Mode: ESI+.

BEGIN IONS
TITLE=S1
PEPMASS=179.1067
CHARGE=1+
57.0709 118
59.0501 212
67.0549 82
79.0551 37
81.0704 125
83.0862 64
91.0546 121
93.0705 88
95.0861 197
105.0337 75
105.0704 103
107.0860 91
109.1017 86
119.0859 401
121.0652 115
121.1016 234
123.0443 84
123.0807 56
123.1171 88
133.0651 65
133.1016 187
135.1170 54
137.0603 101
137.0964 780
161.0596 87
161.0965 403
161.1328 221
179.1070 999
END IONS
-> The ion is C11H15O2+. Estimated probability 1.00. Retention 13.5 min.
Peak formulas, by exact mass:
57.0709 C4H9+
59.0501 C3H7O+
67.0549 C5H7+
79.0551 C6H7+
81.0704 C6H9+ loss of C5H6O2
83.0862 C6H11+ loss of C5H4O2
91.0546 C7H7+ loss of C4H8O2
93.0705 C7H9+ loss of C4H6O2
95.0861 C7H11+ loss of C4H4O2
105.0337 C7H5O+ loss of C4H10O
105.0704 C8H9+ loss of C3H6O2
107.0860 C8H11+ loss of C3H4O2
109.1017 C8H13+ loss of C3H2O2
119.0859 C9H11+ loss of C2H4O2
121.0652 C8H9O+ loss of C3H6O
121.1016 C9H13+ loss of C2H2O2
123.0443 C7H7O2+ loss of C4H8
123.0807 C8H11O+ loss of C3H4O
123.1171 C9H15+ loss of C2O2
133.0651 C9H9O+ loss of C2H6O
133.1016 C10H13+ loss of CH2O2
135.1170 C10H15+ loss of CO2
137.0603 C8H9O2+ loss of C3H6
137.0964 C9H13O+ loss of C2H2O
161.0965 C11H13O+ loss of H2O
179.1070 precursor

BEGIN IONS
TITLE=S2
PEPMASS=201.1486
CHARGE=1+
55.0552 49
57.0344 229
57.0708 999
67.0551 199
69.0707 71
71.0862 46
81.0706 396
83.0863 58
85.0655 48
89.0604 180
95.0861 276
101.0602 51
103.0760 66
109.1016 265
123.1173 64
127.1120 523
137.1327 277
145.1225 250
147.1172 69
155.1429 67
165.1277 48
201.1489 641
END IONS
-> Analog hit: MG 14:0 | [M+H-H2O]+ | delta -84.0939 | -C6H12. Ion formula C11H21O3+. The link is tentative. Retention 13.5 min.
Peak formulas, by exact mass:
55.0552 C4H7+
57.0344 C3H5O+
57.0708 C4H9+
67.0551 C5H7+
69.0707 C5H9+
71.0862 C5H11+
81.0706 C6H9+
83.0863 C6H11+
95.0861 C7H11+
103.0760 C5H11O2+ loss of C6H10O
109.1016 C8H13+ loss of C3H8O3
123.1173 C9H15+ loss of C2H6O3
127.1120 C8H15O+ loss of C3H6O2
137.1327 C10H17+ loss of CH2O2 + H2O
145.1225 C8H17O2+ loss of C3H4O
201.1489 precursor

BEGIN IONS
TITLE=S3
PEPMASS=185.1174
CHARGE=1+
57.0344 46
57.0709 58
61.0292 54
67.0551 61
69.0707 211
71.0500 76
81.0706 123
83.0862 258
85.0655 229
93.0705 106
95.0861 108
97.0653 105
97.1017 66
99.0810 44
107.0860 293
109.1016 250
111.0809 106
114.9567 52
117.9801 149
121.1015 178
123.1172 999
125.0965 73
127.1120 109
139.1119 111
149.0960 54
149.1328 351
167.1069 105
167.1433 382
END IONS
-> The ion is C10H17O3+. Estimated probability 0.99. Retention 13.5 min.
Peak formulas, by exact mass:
57.0344 C3H5O+
57.0709 C4H9+
61.0292 C2H5O2+
67.0551 C5H7+
69.0707 C5H9+
71.0500 C4H7O+
81.0706 C6H9+
83.0862 C6H11+
85.0655 C5H9O+
93.0705 C7H9+ loss of C3H8O3
95.0861 C7H11+ loss of C3H6O3
97.0653 C6H9O+ loss of C4H8O2
97.1017 C7H13+ loss of C3H4O3
99.0810 C6H11O+ loss of C4H6O2
107.0860 C8H11+ loss of C2H6O3
109.1016 C8H13+ loss of C2H4O3
111.0809 C7H11O+ loss of C3H6O2
121.1015 C9H13+ loss of CH2O2 + H2O
123.1172 C9H15+ loss of CH2O3
125.0965 C8H13O+ loss of C2H4O2
127.1120 C8H15O+ loss of C2H2O2
139.1119 C9H15O+ loss of CH2O2
149.0960 C10H13O+ loss of 2 H2O
167.1069 C10H15O2+ loss of H2O

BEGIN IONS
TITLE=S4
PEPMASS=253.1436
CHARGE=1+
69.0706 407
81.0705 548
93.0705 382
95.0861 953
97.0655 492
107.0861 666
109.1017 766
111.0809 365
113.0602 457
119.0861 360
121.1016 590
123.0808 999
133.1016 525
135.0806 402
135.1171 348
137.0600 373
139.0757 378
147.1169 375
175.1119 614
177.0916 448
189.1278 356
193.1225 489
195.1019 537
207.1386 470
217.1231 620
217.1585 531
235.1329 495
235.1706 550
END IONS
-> The ion is C14H21O4+. Estimated probability 0.99. Retention 13.5 min.
Peak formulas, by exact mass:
69.0706 C5H9+
81.0705 C6H9+
93.0705 C7H9+
95.0861 C7H11+
97.0655 C6H9O+
107.0861 C8H11+
109.1017 C8H13+
111.0809 C7H11O+
113.0602 C6H9O2+
119.0861 C9H11+
121.1016 C9H13+
123.0808 C8H11O+
133.1016 C10H13+
135.0806 C9H11O+
135.1171 C10H15+
137.0600 C8H9O2+
139.0757 C8H11O2+
147.1169 C11H15+
175.1119 C12H15O+ loss of C2H6O3
177.0916 C11H13O2+ loss of C3H8O2
189.1278 C13H17O+ loss of CH2O2 + H2O
193.1225 C12H17O2+ loss of C2H4O2
195.1019 C11H15O3+ loss of C3H6O
207.1386 C13H19O2+ loss of CH2O2
217.1231 C14H17O2+ loss of 2 H2O
235.1329 C14H19O3+ loss of H2O

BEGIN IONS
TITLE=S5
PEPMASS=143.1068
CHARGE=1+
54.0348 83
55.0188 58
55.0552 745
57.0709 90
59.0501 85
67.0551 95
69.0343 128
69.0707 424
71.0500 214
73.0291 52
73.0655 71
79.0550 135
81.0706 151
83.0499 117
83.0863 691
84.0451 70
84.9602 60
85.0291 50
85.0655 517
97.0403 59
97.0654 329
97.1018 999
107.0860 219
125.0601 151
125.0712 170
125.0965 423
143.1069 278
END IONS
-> The ion is C8H15O2+. Estimated probability 1.00. Retention 13.5 min.
Peak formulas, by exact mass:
55.0188 C3H3O+ loss of C5H12O
55.0552 C4H7+ loss of C4H8O2
57.0709 C4H9+ loss of C4H6O2
59.0501 C3H7O+ loss of C5H8O
67.0551 C5H7+ loss of C3H8O2
69.0343 C4H5O+ loss of C4H10O
69.0707 C5H9+ loss of C3H6O2
71.0500 C4H7O+ loss of C4H8O
73.0291 C3H5O2+ loss of C5H10
73.0655 C4H9O+ loss of C4H6O
79.0550 C6H7+ loss of C2H8O2
81.0706 C6H9+ loss of C2H6O2
83.0499 C5H7O+ loss of C3H8O
83.0863 C6H11+ loss of C2H4O2
85.0291 C4H5O2+ loss of C4H10
85.0655 C5H9O+ loss of C3H6O
97.0654 C6H9O+ loss of C2H6O
97.1018 C7H13+ loss of CH2O2
107.0860 C8H11+ loss of 2 H2O
125.0965 C8H13O+ loss of H2O
143.1069 precursor

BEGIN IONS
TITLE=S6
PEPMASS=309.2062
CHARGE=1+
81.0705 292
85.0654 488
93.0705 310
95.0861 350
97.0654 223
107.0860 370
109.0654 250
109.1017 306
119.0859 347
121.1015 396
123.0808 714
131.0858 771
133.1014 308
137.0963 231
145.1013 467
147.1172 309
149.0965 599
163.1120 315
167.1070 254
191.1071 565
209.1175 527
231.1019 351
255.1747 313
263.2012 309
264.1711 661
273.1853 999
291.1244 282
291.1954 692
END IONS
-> The ion is C18H29O4+. Estimated probability 1.00. Retention 13.5 min.
Peak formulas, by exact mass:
81.0705 C6H9+
85.0654 C5H9O+
93.0705 C7H9+
95.0861 C7H11+
97.0654 C6H9O+
107.0860 C8H11+
109.0654 C7H9O+
109.1017 C8H13+
119.0859 C9H11+
121.1015 C9H13+
123.0808 C8H11O+
131.0858 C10H11+
133.1014 C10H13+
137.0963 C9H13O+
145.1013 C11H13+
147.1172 C11H15+
149.0965 C10H13O+
163.1120 C11H15O+
167.1070 C10H15O2+
191.1071 C12H15O2+
209.1175 C12H17O3+
255.1747 C18H23O+ loss of 3 H2O
263.2012 C17H27O2+ loss of CH2O2
273.1853 C18H25O2+ loss of 2 H2O
291.1954 C18H27O3+ loss of H2O

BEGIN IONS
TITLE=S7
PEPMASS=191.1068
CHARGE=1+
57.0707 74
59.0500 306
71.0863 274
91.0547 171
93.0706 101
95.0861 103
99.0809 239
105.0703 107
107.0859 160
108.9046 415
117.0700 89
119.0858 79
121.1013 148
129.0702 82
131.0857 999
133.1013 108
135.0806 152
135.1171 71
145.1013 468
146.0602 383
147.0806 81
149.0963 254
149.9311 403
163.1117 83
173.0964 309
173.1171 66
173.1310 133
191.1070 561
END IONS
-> The ion is C12H15O2+. Estimated probability 1.00. Possibly an in-source product of S6. Retention 13.5 min.
Peak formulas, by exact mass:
57.0707 C4H9+
59.0500 C3H7O+
71.0863 C5H11+
91.0547 C7H7+
93.0706 C7H9+ loss of C5H6O2
95.0861 C7H11+ loss of C5H4O2
99.0809 C6H11O+ loss of C6H4O
105.0703 C8H9+ loss of C4H6O2
107.0859 C8H11+ loss of C4H4O2
117.0700 C9H9+ loss of C3H6O2
119.0858 C9H11+ loss of C3H4O2
121.1013 C9H13+ loss of C3H2O2
129.0702 C10H9+ loss of C2H6O2
131.0857 C10H11+ loss of C2H4O2
133.1013 C10H13+ loss of C2H2O2
135.0806 C9H11O+ loss of C3H4O
135.1171 C10H15+ loss of C2O2
145.1013 C11H13+ loss of CH2O2
147.0806 C10H11O+ loss of C2H4O
149.0963 C10H13O+ loss of C2H2O
163.1117 C11H15O+ loss of CO
173.0964 C12H13O+ loss of H2O
191.1070 precursor

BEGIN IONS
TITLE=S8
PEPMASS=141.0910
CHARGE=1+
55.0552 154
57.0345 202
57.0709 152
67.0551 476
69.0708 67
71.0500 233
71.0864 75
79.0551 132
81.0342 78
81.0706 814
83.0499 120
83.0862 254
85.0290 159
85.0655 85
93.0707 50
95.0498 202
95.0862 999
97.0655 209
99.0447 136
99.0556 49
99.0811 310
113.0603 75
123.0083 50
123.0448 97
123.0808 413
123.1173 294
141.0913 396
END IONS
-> The ion is C8H13O2+. Estimated probability 1.00. Retention 13.5 min.
Peak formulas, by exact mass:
55.0552 C4H7+ loss of C4H6O2
57.0345 C3H5O+ loss of C5H8O
57.0709 C4H9+ loss of C4H4O2
67.0551 C5H7+ loss of C3H6O2
69.0708 C5H9+ loss of C3H4O2
71.0500 C4H7O+ loss of C4H6O
71.0864 C5H11+ loss of C3H2O2
79.0551 C6H7+ loss of C2H6O2
81.0342 C5H5O+ loss of C3H8O
81.0706 C6H9+ loss of C2H4O2
83.0499 C5H7O+ loss of C3H6O
83.0862 C6H11+ loss of C2H2O2
85.0290 C4H5O2+ loss of C4H8
85.0655 C5H9O+ loss of C3H4O
93.0707 C7H9+ loss of CH4O2
95.0498 C6H7O+ loss of C2H6O
95.0862 C7H11+ loss of CH2O2
97.0655 C6H9O+ loss of C2H4O
99.0447 C5H7O2+ loss of C3H6
99.0811 C6H11O+ loss of C2H2O
113.0603 C6H9O2+ loss of C2H4
123.0808 C8H11O+ loss of H2O
141.0913 precursor

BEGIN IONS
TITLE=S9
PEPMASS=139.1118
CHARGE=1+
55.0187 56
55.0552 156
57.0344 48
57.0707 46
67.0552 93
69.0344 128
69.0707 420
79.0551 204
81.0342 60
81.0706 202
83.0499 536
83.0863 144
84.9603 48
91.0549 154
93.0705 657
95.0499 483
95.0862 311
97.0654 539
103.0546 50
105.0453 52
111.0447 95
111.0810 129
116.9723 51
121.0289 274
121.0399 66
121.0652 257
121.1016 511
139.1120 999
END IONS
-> The ion is C9H15O+. May be an in-source fragment. Estimated probability 1.00. Retention 13.5 min.
Peak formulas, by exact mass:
55.0187 C3H3O+ loss of C6H12
55.0552 C4H7+ loss of C5H8O
57.0344 C3H5O+ loss of C6H10
57.0707 C4H9+ loss of C5H6O
67.0552 C5H7+ loss of C4H8O
69.0344 C4H5O+ loss of C5H10
69.0707 C5H9+ loss of C4H6O
79.0551 C6H7+ loss of C3H8O
81.0342 C5H5O+ loss of C4H10
81.0706 C6H9+ loss of C3H6O
83.0499 C5H7O+ loss of C4H8
83.0863 C6H11+ loss of C3H4O
91.0549 C7H7+ loss of C2H8O
93.0705 C7H9+ loss of C2H6O
95.0499 C6H7O+ loss of C3H8
95.0862 C7H11+ loss of C2H4O
97.0654 C6H9O+ loss of C3H6
111.0810 C7H11O+ loss of C2H4
121.1016 C9H13+ loss of H2O
139.1120 precursor

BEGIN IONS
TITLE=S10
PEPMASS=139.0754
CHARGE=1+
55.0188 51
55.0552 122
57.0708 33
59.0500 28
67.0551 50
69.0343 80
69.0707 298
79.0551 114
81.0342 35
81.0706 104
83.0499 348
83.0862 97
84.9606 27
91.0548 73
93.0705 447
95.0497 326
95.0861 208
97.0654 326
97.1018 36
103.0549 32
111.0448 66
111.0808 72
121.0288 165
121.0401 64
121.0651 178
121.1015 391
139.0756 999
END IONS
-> Likely formula C8H10O2 ([M+H]+, ion C8H11O2+). Estimated probability 0.96. Retention 13.5 min.
Peak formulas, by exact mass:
55.0188 C3H3O+ loss of C5H8O
55.0552 C4H7+ loss of C4H4O2
57.0708 C4H9+ loss of C4H2O2
59.0500 C3H7O+ loss of C5H4O
67.0551 C5H7+ loss of C3H4O2
69.0343 C4H5O+ loss of C4H6O
69.0707 C5H9+ loss of C3H2O2
79.0551 C6H7+ loss of C2H4O2
81.0342 C5H5O+ loss of C3H6O
81.0706 C6H9+ loss of C2H2O2
83.0499 C5H7O+ loss of C3H4O
83.0862 C6H11+ loss of C2O2
91.0548 C7H7+ loss of CH4O2
93.0705 C7H9+ loss of CH2O2
95.0497 C6H7O+ loss of C2H4O
95.0861 C7H11+ loss of CO2
97.0654 C6H9O+ loss of C2H2O
103.0549 C8H7+ loss of 2 H2O
111.0448 C6H7O2+ loss of C2H4
111.0808 C7H11O+ loss of CO
121.0651 C8H9O+ loss of H2O
139.0756 precursor

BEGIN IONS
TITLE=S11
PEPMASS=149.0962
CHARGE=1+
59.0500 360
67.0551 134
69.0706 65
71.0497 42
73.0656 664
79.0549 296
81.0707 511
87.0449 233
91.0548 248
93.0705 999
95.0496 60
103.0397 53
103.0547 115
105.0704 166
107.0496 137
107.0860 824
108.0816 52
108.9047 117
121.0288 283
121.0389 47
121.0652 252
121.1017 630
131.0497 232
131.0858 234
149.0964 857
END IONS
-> The ion is C10H13O+. Estimated probability 1.00. May be an in-source fragment of S6. Retention 13.6 min.
Peak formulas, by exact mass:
59.0500 C3H7O+ loss of C7H6
67.0551 C5H7+ loss of C5H6O
69.0706 C5H9+ loss of C5H4O
71.0497 C4H7O+ loss of C6H6
73.0656 C4H9O+ loss of C6H4
79.0549 C6H7+ loss of C4H6O
81.0707 C6H9+ loss of C4H4O
91.0548 C7H7+ loss of C3H6O
93.0705 C7H9+ loss of C3H4O
95.0496 C6H7O+ loss of C4H6
103.0547 C8H7+ loss of C2H6O
105.0704 C8H9+ loss of C2H4O
107.0496 C7H7O+ loss of C3H6
107.0860 C8H11+ loss of C2H2O
121.0652 C8H9O+ loss of C2H4
121.1017 C9H13+ loss of CO
131.0858 C10H11+ loss of H2O
149.0964 precursor

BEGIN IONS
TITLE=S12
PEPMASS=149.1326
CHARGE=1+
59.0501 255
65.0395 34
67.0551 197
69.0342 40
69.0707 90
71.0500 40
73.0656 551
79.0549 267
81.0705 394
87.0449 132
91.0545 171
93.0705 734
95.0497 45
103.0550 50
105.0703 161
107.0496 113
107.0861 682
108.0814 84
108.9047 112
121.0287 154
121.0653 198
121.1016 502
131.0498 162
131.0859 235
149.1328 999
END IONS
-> The ion is C11H17+. Estimated probability 1.00. Retention 13.6 min.
Peak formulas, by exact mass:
65.0395 C5H5+ loss of C6H12
67.0551 C5H7+ loss of C6H10
69.0707 C5H9+ loss of C6H8
79.0549 C6H7+ loss of C5H10
81.0705 C6H9+ loss of C5H8
91.0545 C7H7+ loss of C4H10
93.0705 C7H9+ loss of C4H8
105.0703 C8H9+ loss of C3H8
107.0861 C8H11+ loss of C3H6
121.1016 C9H13+ loss of C2H4
149.1328 precursor

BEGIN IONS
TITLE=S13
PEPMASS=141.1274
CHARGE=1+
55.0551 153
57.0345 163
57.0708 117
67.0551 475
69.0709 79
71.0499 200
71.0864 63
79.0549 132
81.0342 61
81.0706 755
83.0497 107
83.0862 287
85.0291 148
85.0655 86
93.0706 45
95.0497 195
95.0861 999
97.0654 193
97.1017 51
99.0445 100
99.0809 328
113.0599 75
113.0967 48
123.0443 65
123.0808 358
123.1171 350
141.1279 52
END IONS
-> Likely formula C9H16O ([M+H]+, ion C9H17O+). Estimated probability 0.96. Retention 13.6 min.
Peak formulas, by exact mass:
55.0551 C4H7+ loss of C5H10O
57.0345 C3H5O+ loss of C6H12
57.0708 C4H9+ loss of C5H8O
67.0551 C5H7+ loss of C4H10O
69.0709 C5H9+ loss of C4H8O
71.0499 C4H7O+ loss of C5H10
71.0864 C5H11+ loss of C4H6O
79.0549 C6H7+ loss of C3H10O
81.0706 C6H9+ loss of C3H8O
83.0497 C5H7O+ loss of C4H10
83.0862 C6H11+ loss of C3H6O
85.0655 C5H9O+ loss of C4H8
93.0706 C7H9+ loss of C2H8O
95.0861 C7H11+ loss of C2H6O
97.0654 C6H9O+ loss of C3H8
97.1017 C7H13+ loss of C2H4O
99.0809 C6H11O+ loss of C3H6
113.0967 C7H13O+ loss of C2H4
123.1171 C9H15+ loss of H2O
141.1279 precursor

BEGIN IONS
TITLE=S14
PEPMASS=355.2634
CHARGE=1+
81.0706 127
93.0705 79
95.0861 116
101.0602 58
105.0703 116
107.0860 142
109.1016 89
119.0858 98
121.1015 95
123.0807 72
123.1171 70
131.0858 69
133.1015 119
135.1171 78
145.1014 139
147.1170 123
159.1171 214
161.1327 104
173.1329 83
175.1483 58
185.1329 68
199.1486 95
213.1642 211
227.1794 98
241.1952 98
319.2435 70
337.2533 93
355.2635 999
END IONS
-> The ion is C24H35O2+. May be an in-source fragment. Estimated probability 1.00. Retention 13.6 min.
Peak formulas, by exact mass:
81.0706 C6H9+
93.0705 C7H9+
95.0861 C7H11+
101.0602 C5H9O2+
105.0703 C8H9+
107.0860 C8H11+
109.1016 C8H13+
119.0858 C9H11+
121.1015 C9H13+
123.0807 C8H11O+
123.1171 C9H15+
131.0858 C10H11+
133.1015 C10H13+
135.1171 C10H15+
145.1014 C11H13+
147.1170 C11H15+
159.1171 C12H15+
161.1327 C12H17+
173.1329 C13H17+
175.1483 C13H19+
185.1329 C14H17+
199.1486 C15H19+
213.1642 C16H21+
227.1794 C17H23+
241.1952 C18H25+
319.2435 C24H31+ loss of 2 H2O
337.2533 C24H33O+ loss of H2O
355.2635 precursor

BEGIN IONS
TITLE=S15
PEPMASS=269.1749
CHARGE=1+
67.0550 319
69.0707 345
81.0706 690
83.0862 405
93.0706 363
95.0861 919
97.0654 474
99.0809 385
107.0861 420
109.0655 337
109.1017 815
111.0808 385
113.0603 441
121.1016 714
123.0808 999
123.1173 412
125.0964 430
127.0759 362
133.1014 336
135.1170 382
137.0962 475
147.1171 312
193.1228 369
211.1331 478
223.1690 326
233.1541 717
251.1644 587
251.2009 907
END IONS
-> The ion is C15H25O4+. Estimated probability 1.00. Retention 13.6 min.
Peak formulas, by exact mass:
67.0550 C5H7+
69.0707 C5H9+
81.0706 C6H9+
83.0862 C6H11+
93.0706 C7H9+
95.0861 C7H11+
97.0654 C6H9O+
99.0809 C6H11O+
107.0861 C8H11+
109.0655 C7H9O+
109.1017 C8H13+
111.0808 C7H11O+
113.0603 C6H9O2+
121.1016 C9H13+
123.0808 C8H11O+
123.1173 C9H15+
125.0964 C8H13O+
127.0759 C7H11O2+
133.1014 C10H13+
135.1170 C10H15+
137.0962 C9H13O+
147.1171 C11H15+
193.1228 C12H17O2+ loss of C3H8O2
211.1331 C12H19O3+ loss of C3H6O
233.1541 C15H21O2+ loss of 2 H2O
251.1644 C15H23O3+ loss of H2O

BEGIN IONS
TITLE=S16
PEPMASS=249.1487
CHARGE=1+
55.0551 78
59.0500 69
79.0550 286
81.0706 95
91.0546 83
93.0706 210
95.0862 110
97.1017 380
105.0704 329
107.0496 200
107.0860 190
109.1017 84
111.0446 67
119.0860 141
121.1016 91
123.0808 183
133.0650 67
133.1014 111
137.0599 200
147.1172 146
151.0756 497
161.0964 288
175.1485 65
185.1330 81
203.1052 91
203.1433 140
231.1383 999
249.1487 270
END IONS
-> The ion is C15H21O3+. Estimated probability 1.00. Retention 13.6 min.
Peak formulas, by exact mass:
55.0551 C4H7+
59.0500 C3H7O+
79.0550 C6H7+
81.0706 C6H9+
91.0546 C7H7+
93.0706 C7H9+
95.0862 C7H11+
97.1017 C7H13+
105.0704 C8H9+
107.0496 C7H7O+
107.0860 C8H11+
109.1017 C8H13+
111.0446 C6H7O2+
119.0860 C9H11+
121.1016 C9H13+
123.0808 C8H11O+
133.0650 C9H9O+
133.1014 C10H13+
137.0599 C8H9O2+
147.1172 C11H15+
151.0756 C9H11O2+ loss of C6H10O
161.0964 C11H13O+ loss of C4H8O2
175.1485 C13H19+ loss of C2H2O3
185.1330 C14H17+ loss of CH2O2 + H2O
203.1433 C14H19O+ loss of CH2O2
231.1383 C15H19O2+ loss of H2O
249.1487 precursor

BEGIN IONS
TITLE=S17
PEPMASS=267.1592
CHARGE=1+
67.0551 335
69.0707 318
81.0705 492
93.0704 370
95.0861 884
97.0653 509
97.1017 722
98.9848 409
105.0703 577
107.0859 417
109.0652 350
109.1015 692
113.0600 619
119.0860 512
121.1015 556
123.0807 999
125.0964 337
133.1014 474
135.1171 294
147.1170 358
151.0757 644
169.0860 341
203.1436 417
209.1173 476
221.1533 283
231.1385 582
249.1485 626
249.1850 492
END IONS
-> The ion is C15H23O4+. Estimated probability 1.00. Retention 13.6 min.
Peak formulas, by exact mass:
67.0551 C5H7+
69.0707 C5H9+
81.0705 C6H9+
93.0704 C7H9+
95.0861 C7H11+
97.0653 C6H9O+
97.1017 C7H13+
105.0703 C8H9+
107.0859 C8H11+
109.0652 C7H9O+
109.1015 C8H13+
113.0600 C6H9O2+
119.0860 C9H11+
121.1015 C9H13+
123.0807 C8H11O+
125.0964 C8H13O+
133.1014 C10H13+
135.1171 C10H15+
147.1170 C11H15+
151.0757 C9H11O2+
169.0860 C9H13O3+ loss of C6H10O
203.1436 C14H19O+ loss of CH2O2 + H2O
209.1173 C12H17O3+ loss of C3H6O
231.1385 C15H19O2+ loss of 2 H2O
249.1485 C15H21O3+ loss of H2O

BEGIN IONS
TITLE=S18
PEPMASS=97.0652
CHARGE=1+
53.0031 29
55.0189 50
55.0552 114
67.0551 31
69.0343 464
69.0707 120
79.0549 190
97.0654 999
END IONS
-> The ion is C6H9O+. Estimated probability 1.00. Retention 13.6 min.
Peak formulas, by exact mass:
53.0031 C3HO+ loss of C3H8
55.0189 C3H3O+ loss of C3H6
55.0552 C4H7+ loss of C2H2O
67.0551 C5H7+ loss of CH2O
69.0343 C4H5O+ loss of C2H4
69.0707 C5H9+ loss of CO
79.0549 C6H7+ loss of H2O
97.0654 precursor

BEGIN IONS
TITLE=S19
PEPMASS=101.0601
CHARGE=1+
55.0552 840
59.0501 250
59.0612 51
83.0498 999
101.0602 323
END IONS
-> The ion is C5H9O2+. Class: Lactones. May be an in-source fragment. Estimated probability 1.00. Retention 13.6 min.
Peak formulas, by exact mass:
55.0552 C4H7+ loss of CH2O2
59.0501 C3H7O+ loss of C2H2O
83.0498 C5H7O+ loss of H2O
101.0602 precursor

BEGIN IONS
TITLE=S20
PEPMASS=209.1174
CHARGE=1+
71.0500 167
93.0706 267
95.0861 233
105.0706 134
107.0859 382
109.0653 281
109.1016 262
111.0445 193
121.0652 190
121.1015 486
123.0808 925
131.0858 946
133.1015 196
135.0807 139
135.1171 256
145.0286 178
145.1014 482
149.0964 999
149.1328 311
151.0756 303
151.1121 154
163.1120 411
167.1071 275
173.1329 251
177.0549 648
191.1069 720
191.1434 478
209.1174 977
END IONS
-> The ion is C12H17O3+. Estimated probability 1.00. Retention 13.6 min.
Peak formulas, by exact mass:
71.0500 C4H7O+
93.0706 C7H9+
95.0861 C7H11+
105.0706 C8H9+
107.0859 C8H11+
109.0653 C7H9O+
109.1016 C8H13+
111.0445 C6H7O2+ loss of C6H10O
121.0652 C8H9O+ loss of C4H8O2
121.1015 C9H13+ loss of C3H4O3
123.0808 C8H11O+ loss of C4H6O2
131.0858 C10H11+ loss of C2H6O3
133.1015 C10H13+ loss of C2H4O3
135.0807 C9H11O+ loss of C3H6O2
135.1171 C10H15+ loss of C2H2O3
145.1014 C11H13+ loss of CH2O2 + H2O
149.0964 C10H13O+ loss of C2H4O2
151.0756 C9H11O2+ loss of C3H6O
151.1121 C10H15O+ loss of C2H2O2
163.1120 C11H15O+ loss of CH2O2
167.1071 C10H15O2+ loss of C2H2O
191.1069 C12H15O2+ loss of H2O
209.1174 precursor

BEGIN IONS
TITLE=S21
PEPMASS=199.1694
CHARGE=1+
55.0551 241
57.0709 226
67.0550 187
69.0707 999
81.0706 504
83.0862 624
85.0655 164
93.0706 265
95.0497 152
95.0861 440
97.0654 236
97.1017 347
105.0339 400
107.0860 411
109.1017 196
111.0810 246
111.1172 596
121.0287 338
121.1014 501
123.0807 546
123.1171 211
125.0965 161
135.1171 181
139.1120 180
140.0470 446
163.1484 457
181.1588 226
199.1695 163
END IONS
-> Likely formula C12H22O2 ([M+H]+, ion C12H23O2+). Estimated probability 0.99. Retention 13.6 min.
Peak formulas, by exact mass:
55.0551 C4H7+
57.0709 C4H9+
67.0550 C5H7+
69.0707 C5H9+
81.0706 C6H9+
83.0862 C6H11+
85.0655 C5H9O+
93.0706 C7H9+
95.0497 C6H7O+
95.0861 C7H11+
97.0654 C6H9O+
97.1017 C7H13+
107.0860 C8H11+ loss of C4H12O2
109.1017 C8H13+ loss of C4H10O2
111.0810 C7H11O+ loss of C5H12O
111.1172 C8H15+ loss of C4H8O2
121.1014 C9H13+ loss of C3H10O2
123.1171 C9H15+ loss of C3H8O2
125.0965 C8H13O+ loss of C4H10O
135.1171 C10H15+ loss of C2H8O2
139.1120 C9H15O+ loss of C3H8O
163.1484 C12H19+ loss of 2 H2O
181.1588 C12H21O+ loss of H2O
199.1695 precursor

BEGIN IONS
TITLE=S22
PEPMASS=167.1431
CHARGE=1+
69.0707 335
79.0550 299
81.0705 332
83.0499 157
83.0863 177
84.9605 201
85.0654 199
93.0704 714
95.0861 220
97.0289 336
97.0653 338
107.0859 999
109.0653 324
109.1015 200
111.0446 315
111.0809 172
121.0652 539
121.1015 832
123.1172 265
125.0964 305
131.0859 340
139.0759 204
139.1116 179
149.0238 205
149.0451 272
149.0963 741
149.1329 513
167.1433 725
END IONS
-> The ion is C11H19O+. Estimated probability 1.00. Retention 13.6 min.
Peak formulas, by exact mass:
69.0707 C5H9+ loss of C6H10O
79.0550 C6H7+ loss of C5H12O
81.0705 C6H9+ loss of C5H10O
83.0499 C5H7O+ loss of C6H12
83.0863 C6H11+ loss of C5H8O
85.0654 C5H9O+ loss of C6H10
93.0704 C7H9+ loss of C4H10O
95.0861 C7H11+ loss of C4H8O
97.0653 C6H9O+ loss of C5H10
107.0859 C8H11+ loss of C3H8O
109.0653 C7H9O+ loss of C4H10
109.1015 C8H13+ loss of C3H6O
111.0809 C7H11O+ loss of C4H8
121.1015 C9H13+ loss of C2H6O
123.1172 C9H15+ loss of C2H4O
125.0964 C8H13O+ loss of C3H6
139.1116 C9H15O+ loss of C2H4
149.1329 C11H17+ loss of H2O
167.1433 precursor

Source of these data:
Sample origin: Mus musculus
Mass spectrometer: Q-Exactive
Preparation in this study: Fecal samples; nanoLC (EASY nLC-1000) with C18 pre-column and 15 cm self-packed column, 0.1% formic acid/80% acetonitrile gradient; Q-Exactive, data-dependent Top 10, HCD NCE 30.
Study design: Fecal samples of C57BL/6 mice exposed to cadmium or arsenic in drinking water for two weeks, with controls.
Medium: drinking water
Time: 2 weeks exposure
Material: feces
Method: nanoLC Q-Exactive positive DDA
Strain: C57BL/6
Title: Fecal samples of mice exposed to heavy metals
